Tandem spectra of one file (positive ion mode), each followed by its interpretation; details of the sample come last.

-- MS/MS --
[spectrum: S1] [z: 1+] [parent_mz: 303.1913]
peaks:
| 114.0552 | 16.9 | <C5H8NO2+>
| 115.0868 | 15.5 | <C5H11N2O+>
| 116.0708 | 100.0 | <C5H10NO2+>
| 117.0742 | 5.7 |
| 128.0707 | 5.4 | <C6H10NO2+>
| 145.0971 | 5.5 | <C6H13N2O2+>
| 151.0389 | 8.1 | <C8H7O3+>
| 172.0603 | 21.4 | <C7H10NO4+>
| 173.0920 | 4.3 | <C7H13N2O3+>
| 189.0869 | 5.2 | <C7H13N2O4+>
Assignment: Likely formula C14H26N2O5 ([M+H]+, ion C14H27N2O5+). Confidence 0.96. Elutes at 68 s.
Ranked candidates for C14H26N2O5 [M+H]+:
- 9-[[(1S)-4-amino-1-carboxybutyl]amino]-9-oxononanoic acid, NCCCC(NC(=O)CCCCCCCC(=O)O)C(=O)O, p=29%
- something else, p=71%

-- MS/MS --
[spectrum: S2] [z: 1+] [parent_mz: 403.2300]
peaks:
| 118.0500 | 3.8 |
| 331.2087 | 72.4 | <C15H32NaO6+ (C3H4O2 lost)>
| 332.2121 | 14.6 |
| 403.2300 | 100.0 | <C18H36NaO8+ precursor>
Assignment: Likely formula C18H36O8 ([M+Na]+, ion C18H36NaO8+). Likely class: Carboxylic acids and derivatives. Confidence 0.95. Elutes at 201 s.
Ranked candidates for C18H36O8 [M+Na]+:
- CCC(C)COCCOCCOCCOCCOCCOCCC(=O)O, p=30%
- CCCCCOCCOCCOCCOCCOCCOCCC(=O)O, p=30%
- something else, p=40%

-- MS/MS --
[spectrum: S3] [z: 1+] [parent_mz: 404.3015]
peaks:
| 81.0705 | 70.8 | <C6H9+>
| 93.0704 | 59.0 | <C7H9+>
| 95.0860 | 97.1 | <C7H11+>
| 107.0859 | 52.8 | <C8H11+>
| 109.1015 | 38.2 | <C8H13+>
| 121.1014 | 75.7 | <C9H13+>
| 139.1118 | 40.7 | <C9H15O+>
| 147.1187 | 37.6 |
| 165.1275 | 44.1 | <C11H17O+>
| 277.2159 | 100.0 | <C18H29O2+>
Assignment: Ion formula C21H42NO6+; adduct and structure open. Confidence 1.00. Elutes at 291 s.

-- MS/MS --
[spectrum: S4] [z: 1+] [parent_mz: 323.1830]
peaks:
| 81.0705 | 14.2 | <C6H9+>
| 93.0704 | 13.5 | <C7H9+>
| 95.0860 | 16.7 | <C7H11+>
| 107.0859 | 13.3 | <C8H11+>
| 109.1017 | 11.4 | <C8H13+>
| 121.1015 | 9.6 | <C9H13+>
| 140.0376 | 16.2 |
| 147.1168 | 11.4 | <C11H15+>
| 153.0913 | 11.0 | <C9H13O2+>
| 323.1830 | 100.0 | <C16H28NaO5+ precursor>
Assignment: Likely formula C16H28O5 ([M+Na]+, ion C16H28NaO5+). This ion alone may not settle the call. Confidence 0.90. Elutes at 278 s.

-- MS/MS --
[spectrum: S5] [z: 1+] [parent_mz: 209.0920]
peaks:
| 87.0446 | 7.5 | <C4H7O2+>
| 94.0656 | 3.2 |
| 103.0394 | 6.9 | <C4H7O3+>
| 121.0398 | 14.9 | <C6H5N2O+ (C4H8O2 lost)>
| 139.0501 | 3.4 |
| 163.0973 | 2.9 |
| 191.0814 | 100.0 | <C10H11N2O2+ (H2O lost)>
| 192.0846 | 13.2 |
| 192.1019 | 4.7 |
| 209.0928 | 12.1 | <C10H13N2O3+ precursor>
Assignment: Best ion formula, uncertain: C10H13N2O3+. Confidence 0.56. Elutes at 37 s.

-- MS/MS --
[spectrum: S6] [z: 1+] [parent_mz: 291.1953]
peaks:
| 81.0705 | 88.3 | <C6H9+>
| 93.0704 | 100.0 | <C7H9+>
| 95.0860 | 88.9 | <C7H11+>
| 107.0859 | 97.3 | <C8H11+>
| 121.1013 | 95.0 | <C9H13+>
| 133.1013 | 68.2 | <C10H13+>
| 149.0960 | 74.2 | <C10H13O+>
| 151.1118 | 74.5 | <C10H15O+>
| 273.1853 | 96.4 | <C18H25O2+ (H2O lost)>
| 275.2052 | 87.3 |
Assignment: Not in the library, but it fragments like FA 18:4 offset by +13.9793 = +O -H2. Ion C18H27O3+, neutral C18H26O3. Treat the relationship as a lead only. Elutes at 271 s.

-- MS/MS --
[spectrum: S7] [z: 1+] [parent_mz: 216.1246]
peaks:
| 80.9484 | 78.9 |
| 110.0717 | 45.5 | <C5H8N3+>
| 134.0713 | 54.0 | <C7H8N3+ (C4H6N2 lost)>
| 135.0681 | 27.2 |
| 149.0821 | 28.8 | <C7H9N4+ (C4H5N lost)>
| 158.0713 | 28.8 | <C9H8N3+ (C2H6N2 lost)>
| 175.0976 | 100.0 | <C9H11N4+ (C2H3N lost)>
| 176.0954 | 47.7 |
| 177.1003 | 27.2 |
| 216.1243 | 91.0 | <C11H14N5+ precursor>
Assignment: Ion formula C11H14N5+; adduct and structure open. This ion alone may not settle the call. Confidence 0.97. Elutes at 458 s.

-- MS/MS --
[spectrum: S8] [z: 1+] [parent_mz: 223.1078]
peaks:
| 120.0810 | 100.0 | <C8H10N+>
| 121.0398 | 12.9 | <C6H5N2O+>
| 121.0844 | 9.5 |
| 139.0501 | 18.8 | <C6H7N2O2+ (C5H8O lost)>
| 165.0535 | 6.9 |
| 178.0860 | 10.5 | <C10H12NO2+ (CH3NO lost)>
| 205.0971 | 24.9 | <C11H13N2O2+ (H2O lost)>
| 206.0794 | 12.0 |
| 207.0314 | 5.3 |
| 223.1082 | 27.8 | <C11H15N2O3+ precursor>
Assignment: Ion formula C11H15N2O3+; adduct and structure open. Possibly formed in the source. Confidence 0.99. Elutes at 38 s.

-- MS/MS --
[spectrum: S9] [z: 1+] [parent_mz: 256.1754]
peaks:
| 89.0603 | 100.0 | <C4H9O2+>
| 109.0653 | 13.6 | <C7H9O+>
| 111.0819 | 12.0 |
| 133.0860 | 66.3 | <C6H13O3+>
| 140.0703 | 22.8 |
| 196.1361 | 12.0 |
| 216.0542 | 22.2 |
| 216.9942 | 10.8 |
| 239.1489 | 75.6 | <C10H23O6+ (NH3 lost)>
| 240.1582 | 13.5 |
Assignment: Ion formula C10H26NO6+; adduct and structure open. This ion alone may not settle the call. Confidence 0.94. Elutes at 66 s.

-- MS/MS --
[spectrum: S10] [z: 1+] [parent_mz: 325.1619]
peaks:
| 81.0705 | 8.1 | <C6H9+>
| 95.0860 | 8.6 | <C7H11+>
| 99.0445 | 11.2 | <C5H7O2+>
| 107.0859 | 6.0 | <C8H11+>
| 109.1015 | 6.5 | <C8H13+>
| 112.0760 | 6.9 |
| 121.1013 | 6.8 | <C9H13+>
| 123.0806 | 5.9 | <C8H11O+>
| 149.0598 | 14.4 | <C9H9O2+>
| 325.1621 | 100.0 | <C15H26NaO6+ precursor>
Assignment: Ion formula C15H26NaO6+; adduct and structure open. This ion alone may not settle the call. Confidence 0.95. Elutes at 240 s.

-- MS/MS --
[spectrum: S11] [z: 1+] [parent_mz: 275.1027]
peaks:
| 106.0502 | 12.2 | <C3H8NO3+>
| 130.0653 | 12.2 | <C9H8N+>
| 156.0808 | 9.3 | <C11H10N+>
| 159.0917 | 83.8 | <C10H11N2+>
| 160.0952 | 10.4 |
| 184.0757 | 42.0 | <C12H10NO+ (C2H5NO3 lost)>
| 202.0862 | 100.0 | <C12H12NO2+ (C2H3NO2 lost)>
| 203.0896 | 16.9 |
| 258.0758 | 9.3 | <C14H12NO4+ (NH3 lost)>
| 275.1036 | 8.8 | <C14H15N2O4+ precursor>
Assignment: C14H15N2O4+ fits the precursor and fragments; [M+H]+ of C14H14N2O4. Structure not assigned. Elutes at 129 s.

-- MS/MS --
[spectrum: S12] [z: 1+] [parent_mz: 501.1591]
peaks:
| 137.0609 | 1.1 | <C8H9O2+>
| 185.0446 | 1.2 | <C8H9O5+>
| 203.0259 | 3.1 |
| 206.0580 | 3.7 | <C11H10O4+•>
| 221.0356 | 1.2 |
| 251.1003 | 4.6 |
| 317.0838 | 16.7 | <C11H18NaO9+>
| 318.0927 | 1.4 |
| 369.1241 | 3.5 |
| 501.1580 | 100.0 | <C20H30NaO13+ precursor>
Assignment: Likely formula C20H30O13 ([M+Na]+, ion C20H30NaO13+). Confidence 0.92. Elutes at 43 s.

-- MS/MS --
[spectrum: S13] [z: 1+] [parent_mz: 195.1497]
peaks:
| 89.0603 | 13.8 |
| 107.0859 | 11.6 | <C8H11+ (C3H8N2O lost)>
| 135.0805 | 9.9 | <C9H11O+ (C2H8N2 lost)>
| 137.0598 | 7.1 |
| 149.0960 | 9.6 | <C10H13O+ (CH6N2 lost)>
| 166.1099 | 8.7 |
| 177.0906 | 8.1 |
| 178.1226 | 100.0 | <C11H16NO+ (NH3 lost)>
| 179.1262 | 14.4 |
| 195.1493 | 40.5 | <C11H19N2O+ precursor>
Assignment: Ion formula C11H19N2O+; adduct and structure open. Confidence 0.93. Elutes at 80 s.

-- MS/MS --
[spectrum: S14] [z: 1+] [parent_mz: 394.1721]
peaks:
| 115.0518 | 34.1 |
| 120.0809 | 90.8 | <C8H10N+>
| 127.0504 | 26.0 | <C5H7N2O2+>
| 166.0863 | 100.0 | <C9H12NO2+>
| 172.0741 | 23.3 |
| 177.1048 | 16.0 |
| 184.0744 | 16.7 | <C10H8N4+•>
| 201.0984 | 22.9 | <C7H13N4O3+>
| 223.1076 | 46.3 | <C11H15N2O3+>
| 229.0932 | 43.0 | <C8H13N4O4+>
Assignment: Likely formula C17H23N5O6 ([M+H]+, ion C17H24N5O6+). Confidence 0.99. Elutes at 72 s.
Ranked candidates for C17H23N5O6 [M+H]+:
- NCC(=O)NCC(=O)NCC(=O)NCC(=O)NC(Cc1ccccc1)C(=O)O (in silico), p=22%
- something else, p=78%

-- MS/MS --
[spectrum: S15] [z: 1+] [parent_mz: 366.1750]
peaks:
| 101.0601 | 23.7 | <C5H9O2+>
| 111.0443 | 41.7 | <C6H7O2+>
| 129.0546 | 29.0 | <C6H9O3+>
| 147.0651 | 13.1 | <C6H11O4+>
| 185.0807 | 58.0 | <C9H13O4+>
| 186.0841 | 7.2 |
| 203.0912 | 100.0 | <C9H15O5+>
| 204.0947 | 12.6 |
| 331.1382 | 45.8 | <C15H23O8+ (H2O + NH3 lost)>
| 332.1416 | 10.2 |
Assignment: Likely formula C15H24O9 ([M+NH4]+, ion C15H28NO9+). Confidence 1.00. Elutes at 155 s.
Ranked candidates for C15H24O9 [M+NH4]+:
- O=C(O)CCCCC(=O)OCC(CO)OC(=O)CCCCC(=O)O, p=30%
- O=C(O)CCCCC(=O)OCC(O)COC(=O)CCCCC(=O)O (in silico), p=10%
- something else, p=60%

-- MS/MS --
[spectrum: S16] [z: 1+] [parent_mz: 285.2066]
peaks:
| 81.0704 | 42.1 | <C6H9+>
| 95.0860 | 32.5 | <C7H11+>
| 107.0858 | 25.8 | <C8H11+>
| 113.0963 | 50.0 | <C7H13O+>
| 121.1013 | 25.1 | <C9H13+>
| 123.0806 | 24.4 | <C8H11O+>
| 141.0909 | 27.2 | <C8H13O2+>
| 147.1167 | 30.6 | <C11H15+>
| 249.1846 | 71.0 | <C16H25O2+ (2 H2O lost)>
| 267.1952 | 100.0 | <C16H27O3+ (H2O lost)>
Assignment: Likely formula C16H28O4 ([M+H]+, ion C16H29O4+). Confidence 0.72. Elutes at 211 s.

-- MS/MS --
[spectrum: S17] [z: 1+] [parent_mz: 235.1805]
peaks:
| 93.0703 | 11.4 | <C7H9+>
| 95.0860 | 6.7 | <C7H11+>
| 105.0339 | 7.4 | <C7H5O+>
| 105.0702 | 9.0 | <C8H9+>
| 119.0857 | 13.0 | <C9H11+>
| 133.1012 | 7.8 | <C10H13+>
| 175.1481 | 100.0 | <C13H19+ (CH4N2O lost)>
| 176.1514 | 17.7 |
| 192.1747 | 14.9 | <C13H22N+ (HNCO lost)>
| 235.1805 | 38.4 | <C14H23N2O+ precursor>
Assignment: Likely formula C14H22N2O ([M+H]+, ion C14H23N2O+). Confidence 0.83. Elutes at 174 s.

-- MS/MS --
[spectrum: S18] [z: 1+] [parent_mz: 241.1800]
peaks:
| 81.0704 | 51.8 | <C6H9+>
| 95.0859 | 60.5 | <C7H11+>
| 97.1016 | 36.4 | <C7H13+>
| 107.0858 | 33.3 | <C8H11+>
| 109.1014 | 34.7 | <C8H13+>
| 121.1013 | 29.5 | <C9H13+>
| 125.0962 | 41.0 | <C8H13O+>
| 187.1480 | 30.5 | <C14H19+ (3 H2O lost)>
| 223.1690 | 100.0 | <C14H23O2+ (H2O lost)>
| 241.1830 | 32.9 | <C14H25O3+ precursor>
Assignment: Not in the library, but it fragments like FA 18:2;O offset by -56.0626 = -C4H8. Ion C14H25O3+, neutral C14H24O3. The scaffold is a hypothesis. Elutes at 208 s.

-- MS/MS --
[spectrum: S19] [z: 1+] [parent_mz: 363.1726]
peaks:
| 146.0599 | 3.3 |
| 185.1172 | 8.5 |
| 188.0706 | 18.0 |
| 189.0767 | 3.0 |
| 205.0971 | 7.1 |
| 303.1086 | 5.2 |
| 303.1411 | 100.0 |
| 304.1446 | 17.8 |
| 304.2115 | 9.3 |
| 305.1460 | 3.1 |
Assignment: No confident match or formula. Elutes at 68 s.

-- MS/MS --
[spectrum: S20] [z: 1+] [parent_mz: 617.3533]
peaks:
| 81.0705 | 26.2 | <C6H9+>
| 89.0603 | 27.4 | <C4H9O2+>
| 95.0861 | 25.3 | <C7H11+>
| 97.1017 | 52.8 | <C7H13+>
| 107.0860 | 31.8 | <C8H11+>
| 121.1013 | 25.2 | <C9H13+>
| 125.0963 | 88.5 | <C8H13O+>
| 189.1121 | 70.2 | <C9H17O4+>
| 227.1277 | 100.0 | <C12H19O4+>
| 245.1421 | 28.5 |
Assignment: Best ion formula, uncertain: C31H53O12+. This ion alone may not settle the call. Confidence 0.79. Elutes at 293 s.

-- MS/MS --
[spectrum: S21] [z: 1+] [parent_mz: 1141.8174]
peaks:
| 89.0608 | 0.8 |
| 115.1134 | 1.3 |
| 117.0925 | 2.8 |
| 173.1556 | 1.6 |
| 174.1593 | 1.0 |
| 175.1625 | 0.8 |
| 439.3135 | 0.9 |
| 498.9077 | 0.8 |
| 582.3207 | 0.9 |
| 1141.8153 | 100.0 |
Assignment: Unknown. Elutes at 383 s.

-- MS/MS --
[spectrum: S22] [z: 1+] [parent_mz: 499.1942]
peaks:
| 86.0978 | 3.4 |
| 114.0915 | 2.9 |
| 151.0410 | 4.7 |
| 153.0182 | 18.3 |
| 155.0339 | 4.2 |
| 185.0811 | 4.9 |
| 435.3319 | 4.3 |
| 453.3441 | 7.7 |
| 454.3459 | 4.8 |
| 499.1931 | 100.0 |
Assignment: No confident match or formula. Elutes at 144 s.

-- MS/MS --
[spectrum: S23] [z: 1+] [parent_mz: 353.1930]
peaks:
| 81.0706 | 6.3 | <C6H9+>
| 93.0704 | 5.4 | <C7H9+>
| 95.0861 | 7.0 | <C7H11+>
| 107.0872 | 5.4 |
| 109.1016 | 5.4 | <C8H13+>
| 111.0809 | 3.4 | <C7H11O+>
| 121.1013 | 5.2 | <C9H13+>
| 123.0808 | 3.7 | <C8H11O+>
| 125.0964 | 3.6 | <C8H13O+>
| 353.1930 | 100.0 | <C17H30NaO6+ precursor>
Assignment: Likely formula C17H30O6 ([M+Na]+, ion C17H30NaO6+). This ion alone may not settle the call. Confidence 0.92. Elutes at 275 s.

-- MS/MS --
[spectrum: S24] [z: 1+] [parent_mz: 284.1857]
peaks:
| 81.0705 | 71.5 | <C6H9+>
| 93.0703 | 85.3 | <C7H9+>
| 95.0860 | 71.0 | <C7H11+>
| 107.0859 | 55.9 | <C8H11+>
| 119.0872 | 61.1 |
| 163.0753 | 58.3 |
| 185.1325 | 59.3 | <C14H17+ (CH9NO4 lost)>
| 221.1536 | 100.0 | <C14H21O2+ (CH5NO2 lost)>
| 249.1888 | 59.6 |
| 267.1998 | 70.7 |
Assignment: Likely formula C15H22O4 ([M+NH4]+, ion C15H26NO4+). Confidence 0.94. Elutes at 226 s.

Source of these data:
Listed for the study as a whole: Homo sapiens, environmental samples
MS platform: Orbitrap (Q-Exactive)
Study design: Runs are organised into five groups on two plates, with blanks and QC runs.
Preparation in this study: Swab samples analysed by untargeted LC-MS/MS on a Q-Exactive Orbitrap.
Sample: material: swab
